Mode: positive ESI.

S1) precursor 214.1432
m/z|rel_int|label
102.0001|29|
119.0844|18|C9H11+ (C2H9NO3 lost)
133.0998|18|C10H13+ (CH7NO3 lost)
136.1111|59|C9H14N+ (C2H6O3 lost)
142.0853|29|C7H12NO2+ (C4H8O lost)
154.0485|13|
154.0851|19|C8H12NO2+ (C3H8O lost)
154.1215|63|C9H16NO+ (C2H4O2 lost)
168.1008|21|C9H14NO2+ (C2H6O lost)
178.1208|23|C11H16NO+ (2 H2O lost)
179.1054|14|C11H15O2+ (H2O + NH3 lost)
186.0537|13|
186.0883|43|
196.0589|25|
196.0763|16|
196.0950|42|
196.1318|172|C11H18NO2+ (H2O lost)
214.1419|999|C11H20NO3+ (precursor)
-> Ion C11H20NO3+, likely [M+H]+ of C11H19NO3; structure open. (p = 0.94). RT 121 s.

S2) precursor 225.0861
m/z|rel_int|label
161.0699|27|C9H9N2O+ (CH2O2 + H2O lost)
164.0694|13|C9H10NO2+ (CH3NO2 lost)
179.0804|25|C9H11N2O2+ (CH2O2 lost)
180.0884|6|
189.0651|11|C10H9N2O2+ (2 H2O lost)
197.0937|13|
207.0751|255|C10H11N2O3+ (H2O lost)
207.1117|7|
225.0856|999|C10H13N2O4+ (precursor)
-> Ion C10H13N2O4+, likely [M+H]+ of C10H12N2O4; structure open. (p = 0.89). RT 159 s.

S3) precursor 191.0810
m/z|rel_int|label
145.1000|7|
147.0543|138|C8H7N2O+ (C2H4O lost)
163.0742|7|
173.1063|19|
191.0813|999|C10H11N2O2+ (precursor)
-> The ion is C10H11N2O2+. (p = 0.99). RT 187 s.
Possible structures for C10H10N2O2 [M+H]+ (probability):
  3-(2-Hydroxyethyl)quinazolin-4(3H)-one, O=c1c2ccccc2ncn1CCO (0.22)
  none of these (0.78)

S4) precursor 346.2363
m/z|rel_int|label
171.1158|8|C13H15+ (C8H17NO3 lost)
190.1216|23|C12H16NO+ (C9H16O2 lost)
245.1762|24|C16H23NO+•
301.1422|5|
346.2352|999|C21H32NO3+ (precursor)
-> The ion is C21H32NO3+. (p = 0.99). RT 247 s.

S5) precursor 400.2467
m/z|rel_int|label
200.1418|5|C14H18N+
214.1576|16|C15H20N+ (C9H14O4 lost)
215.1655|119|C15H21N+•
216.1689|17|
247.1552|6|
270.2199|16|C19H28N+ (C5H6O4 lost)
400.2455|999|C24H34NO4+ (precursor)
-> Ion C24H34NO4+; neutral C24H33NO4, RDBE 9; structure open. RT 289 s.

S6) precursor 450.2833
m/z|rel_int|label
278.2092|12|C17H28NO2+ (C8H12O4 lost)
314.2095|5|
346.2350|8|C21H32NO3+ (C4H8O3 lost)
378.2612|19|C22H36NO4+ (C3H4O2 lost)
386.2307|33|C23H32NO4+ (C2H8O2 lost)
418.2562|195|C24H36NO5+ (CH4O lost)
419.2599|19|
450.2821|999|C25H40NO6+ (precursor)
-> The ion is C25H40NO6+. Likely class: Prenol lipids. (p = 0.95). RT 317 s.
Possible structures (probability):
  CCN1CC2(COC)CCC(OC)C34C5CC6C(OC)CC(C(O)C(=O)C23)(C5C6OC)C14 as [M+H]+ (0.05)
  browniine, CCN1CC2(COC)CCC(OC)C34C5CC6C(OC)CC(O)(C5C6O)C(O)(C(OC)C23)C14 as [M+H-H2O]+ (0.04)
  Delpheline, CCN1CC2(C)CCC(OC)C34C5CC6C(OC)CC7(OCOC7(C(O)C23)C14)C5C6OC as [M+H]+ (0.04)
  none of these (0.87)

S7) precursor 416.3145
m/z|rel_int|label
160.1109|5|C11H14N+
186.1265|32|C13H16N+
188.1422|6|C13H18N+
212.1423|6|C15H18N+
226.1576|28|C16H20N+ (C10H22O3 lost)
380.2913|8|C26H38NO+ (2 H2O lost)
398.3030|15|C26H40NO2+ (H2O lost)
399.3059|5|
416.3134|999|C26H42NO3+ (precursor)
-> The ion is C26H42NO3+. (p = 1.00). RT 320 s.

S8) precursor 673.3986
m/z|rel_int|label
89.0589|121|C4H9O2+
121.0638|30|
125.0950|24|
133.0848|79|C6H13O3+
156.1008|39|
197.1159|40|C11H17O3+
215.1263|999|C11H19O4+
241.1412|41|C13H21O4+
259.1522|200|C13H23O5+
303.1780|114|C15H27O6+
-> The ion is C31H61O15+. (p = 0.97). RT 370 s.

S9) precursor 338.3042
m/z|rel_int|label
69.0692|95|C5H9+
70.0645|61|C4H8N+
84.0800|53|C5H10N+
100.0750|47|C5H10NO+
114.0905|130|C6H12NO+
138.1268|390|C9H16N+
166.1582|92|C11H20N+ (C10H20O2 lost)
168.1373|320|C10H18NO+ (C11H22O lost)
170.1529|192|C10H20NO+ (C11H20O lost)
214.1789|149|C12H24NO2+ (C9H16 lost)
235.1316|76|
236.1348|193|
236.1984|42|C15H26NO+ (C6H14O lost)
238.2151|443|C15H28NO+ (C6H12O lost)
254.2099|181|C15H28NO2+ (C6H12 lost)
268.2255|809|C16H30NO2+ (C5H10 lost)
270.2411|462|C16H32NO2+ (C5H8 lost)
338.3031|999|C21H40NO2+ (precursor)
-> The ion is C21H40NO2+. (p = 0.92). RT 415 s.

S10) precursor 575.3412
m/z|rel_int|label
97.1003|150|C7H13+
107.0847|93|C8H11+
125.0952|439|C8H13O+
135.0798|62|C9H11O+
143.1061|146|C8H15O2+
153.0900|109|C9H13O2+
171.1000|244|C9H15O3+
184.0710|54|
189.1109|999|C9H17O4+
227.1263|854|C12H19O4+
245.1367|210|C12H21O5+
295.1891|71|C17H27O4+
369.2253|449|C20H33O6+
387.2355|456|C20H35O7+ (C9H16O4 lost)
397.2199|124|C21H33O7+ (C8H18O4 lost)
415.2306|157|C21H35O8+ (C8H16O3 lost)
539.3179|111|C29H47O9+ (2 H2O lost)
557.3242|66|
-> Ion C29H51O11+, likely [M+H]+ of C29H50O11; structure open. (p = 0.95). RT 504 s.

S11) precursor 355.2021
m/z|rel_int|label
57.0693|21|
71.0848|88|C5H11+
85.1003|68|C6H13+
175.0141|786|C6H8O4P+ (C13H24 lost)
187.0141|38|C7H8O4P+ (C12H24 lost)
193.0244|30|
229.0607|953|C10H14O4P+ (C9H18 lost)
301.1540|78|C15H26O4P+ (C4H6 lost)
355.1995|999|C19H32O4P+ (precursor)
-> Ion C19H32O4P+, likely [M+H]+ of C19H31O4P; structure open. Likely class: Organic phosphoric acids and derivatives. (p = 0.91). RT 600 s.

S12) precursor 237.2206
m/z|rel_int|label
69.0445|12|
95.0851|14|C7H11+ (C9H18O lost)
97.0645|13|C6H9O+ (C10H20 lost)
111.0796|30|C7H11O+ (C9H18 lost)
121.1009|11|C9H13+ (C7H16O lost)
123.1163|11|C9H15+ (C7H14O lost)
125.0955|10|C8H13O+ (C8H16 lost)
135.1167|14|C10H15+ (C6H14O lost)
139.1110|20|C9H15O+ (C7H14 lost)
149.1322|10|C11H17+ (C5H12O lost)
153.1264|10|C10H17O+ (C6H12 lost)
163.1478|10|C12H19+ (C4H10O lost)
181.0496|12|
181.1583|12|C12H21O+ (C4H8 lost)
209.1163|11|
219.1362|16|
219.2100|13|C16H27+ (H2O lost)
237.2184|999|C16H29O+ (precursor)
-> Ion C16H29O+, likely [M+H]+ of C16H28O; structure open. (p = 0.93). RT 633 s.

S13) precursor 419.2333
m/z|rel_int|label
71.0850|93|C5H11+
251.0452|859|C12H12O4P+ (C12H24 lost)
265.0608|371|C13H14O4P+ (C11H22 lost)
269.0545|22|
279.0752|94|C14H16O4P+ (C10H20 lost)
321.1227|999|C17H22O4P+ (C7H14 lost)
335.1384|294|C18H24O4P+ (C6H12 lost)
339.1319|25|
349.1540|315|C19H26O4P+ (C5H10 lost)
363.1868|30|
391.2011|314|C22H32O4P+ (C2H4 lost)
419.2286|290|C24H36O4P+ (precursor)
-> Formula only (level 4): C24H35O4P, [M+H]+. RT 645 s.

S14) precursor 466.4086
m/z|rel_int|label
57.0691|76|C4H9+
71.0847|201|C5H11+
85.1003|174|C6H13+
87.0429|55|C4H7O2+
89.0588|994|
107.0694|100|C4H11O3+
130.0849|80|
133.0848|999|
151.0948|124|C6H15O4+
177.1109|169|
195.1211|86|C8H19O5+
239.1471|401|C10H23O6+
327.0756|342|
328.0783|305|
395.1375|131|
396.1402|178|
397.1512|136|
398.1585|80|
-> Ion C25H56NO6+, likely [M+NH4]+ of C25H52O6; structure open. Likely class: Organooxygen compounds. (p = 0.93). RT 656 s.
Possible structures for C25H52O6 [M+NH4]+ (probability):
  CCCCCCCCCCCCCCCOCCOCCOCCOCCOCCO (0.53)
  none of these (0.47)

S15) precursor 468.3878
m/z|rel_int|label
57.0692|92|C4H9+
71.0849|159|C5H11+
85.1003|131|C6H13+
86.1037|52|
89.0589|999|
90.0621|182|
107.0693|68|C4H11O3+
130.0849|61|
133.0849|675|
134.0883|257|
177.1105|138|
178.1145|67|
226.2147|246|C14H28NO+
269.2568|70|
283.1736|76|C12H27O7+ (C12H27N lost)
284.1756|113|
287.2677|110|
451.3255|58|
-> The ion is C24H54NO7+. Likely class: Organooxygen compounds. (p = 0.91). RT 664 s.

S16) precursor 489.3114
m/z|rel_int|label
71.0849|46|C5H11+
85.1005|35|
189.0300|32|
251.0452|40|C12H12O4P+
265.0609|449|C13H14O4P+
279.0768|26|
321.1233|92|C17H22O4P+ (C12H24 lost)
335.1388|999|C18H24O4P+ (C11H22 lost)
349.1542|492|C19H26O4P+ (C10H20 lost)
391.2014|65|C22H32O4P+ (C7H14 lost)
405.2165|403|C23H34O4P+ (C6H12 lost)
419.2321|850|C24H36O4P+ (C5H10 lost)
489.3086|21|C29H46O4P+ (precursor)
-> Ion C29H46O4P+, likely [M+H]+ of C29H45O4P; structure open. Likely class: Organic phosphoric acids and derivatives. (p = 0.93). RT 684 s.

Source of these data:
Source given for the study: environmental samples
Instrument: LTQ Orbitrap Elite
Sample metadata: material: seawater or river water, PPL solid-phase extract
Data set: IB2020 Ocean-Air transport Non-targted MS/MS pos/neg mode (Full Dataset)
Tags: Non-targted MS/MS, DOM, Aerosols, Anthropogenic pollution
